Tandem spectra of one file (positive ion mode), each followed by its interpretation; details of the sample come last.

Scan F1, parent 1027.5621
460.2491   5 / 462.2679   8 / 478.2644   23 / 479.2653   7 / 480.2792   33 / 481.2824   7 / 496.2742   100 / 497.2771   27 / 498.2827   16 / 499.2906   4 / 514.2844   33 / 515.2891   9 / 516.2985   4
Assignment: Ion formula probably C52H87N2O14S2+. Another ion of the same compound would help confirm this. (p = 0.78). RT = 4.3 min

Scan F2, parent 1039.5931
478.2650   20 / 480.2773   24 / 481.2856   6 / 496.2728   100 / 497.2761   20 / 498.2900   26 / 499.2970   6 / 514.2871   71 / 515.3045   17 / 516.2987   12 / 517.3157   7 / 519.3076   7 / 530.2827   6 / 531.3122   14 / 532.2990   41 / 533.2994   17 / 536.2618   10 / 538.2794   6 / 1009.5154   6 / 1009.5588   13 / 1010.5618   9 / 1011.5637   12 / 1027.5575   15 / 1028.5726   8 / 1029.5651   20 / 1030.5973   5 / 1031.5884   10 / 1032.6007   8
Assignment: No confident match or formula. RT = 4.3 min

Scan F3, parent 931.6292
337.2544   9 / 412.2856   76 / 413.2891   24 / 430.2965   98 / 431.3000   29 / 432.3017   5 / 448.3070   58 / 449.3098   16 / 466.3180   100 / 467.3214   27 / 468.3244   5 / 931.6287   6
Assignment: Ion formula C52H87N2O12+; adduct and structure open. (p = 1.00). RT = 5.0 min

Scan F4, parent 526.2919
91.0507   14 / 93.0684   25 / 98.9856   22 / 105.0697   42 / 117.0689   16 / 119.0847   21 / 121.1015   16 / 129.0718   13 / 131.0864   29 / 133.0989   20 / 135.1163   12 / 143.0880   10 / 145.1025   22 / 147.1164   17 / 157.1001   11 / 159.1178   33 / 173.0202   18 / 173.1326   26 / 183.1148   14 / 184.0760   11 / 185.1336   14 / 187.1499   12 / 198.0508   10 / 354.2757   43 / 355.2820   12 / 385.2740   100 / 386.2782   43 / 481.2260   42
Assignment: Peaks explained: 385.2740 C25H37O3+, 173.1326 C13H17+, 131.0864 C10H11+, 105.0697 C8H9+. Ion formula C27H45NO7P+; adduct and structure open. Class: Glycerophospholipids. (p = 1.00). RT = 6.4 min

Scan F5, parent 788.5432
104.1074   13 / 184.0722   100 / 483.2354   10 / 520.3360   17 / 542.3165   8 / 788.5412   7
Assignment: Main product ions: 520.3360 C26H51NO7P+, 483.2354 C21H40O10P+, 104.1074 C5H14NO+. Likely formula C42H78NO10P ([M+H]+, ion C42H79NO10P+). Class: Glycerophospholipids. (p = 0.94). RT = 6.4 min

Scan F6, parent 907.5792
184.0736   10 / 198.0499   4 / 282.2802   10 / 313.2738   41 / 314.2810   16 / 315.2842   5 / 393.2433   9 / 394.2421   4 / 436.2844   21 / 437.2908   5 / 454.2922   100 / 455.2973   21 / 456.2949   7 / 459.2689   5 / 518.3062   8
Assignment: Fragment formulas: 518.3062 C22H49NO10P+, 282.2802 C18H36NO+. Ion formula C42H89N2O14P2+; adduct and structure open. Class: Glycerophospholipids. (p = 1.00). RT = 6.6 min

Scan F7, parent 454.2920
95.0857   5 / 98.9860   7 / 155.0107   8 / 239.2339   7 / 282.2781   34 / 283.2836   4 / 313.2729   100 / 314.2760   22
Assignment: Main product ions: 313.2729 C19H37O3+, 282.2781 C18H36NO+, 155.0107 C3H8O5P+. LPE 16:0, C21H44NO7P, [M+H]+; lysophosphatidylethanolamine by its class-specific fragments. RT = 6.6 min

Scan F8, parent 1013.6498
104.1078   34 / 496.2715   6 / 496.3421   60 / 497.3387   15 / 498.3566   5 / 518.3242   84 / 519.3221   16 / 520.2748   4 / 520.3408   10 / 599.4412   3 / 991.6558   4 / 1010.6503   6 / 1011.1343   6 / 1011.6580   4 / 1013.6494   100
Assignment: Ion formula C48H100N2NaO14P2+; adduct and structure open. (p = 0.99). RT = 6.7 min

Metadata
Sample origin: Mus musculus
Acquired on: maXis
Study design: Blood samples from antibiotic-treated mice were profiled by mass spectrometry.
Material: blood
Method: maXis qTOF
Title: Antibiotic Mice blood 2.11.19
Tags: antibiotics
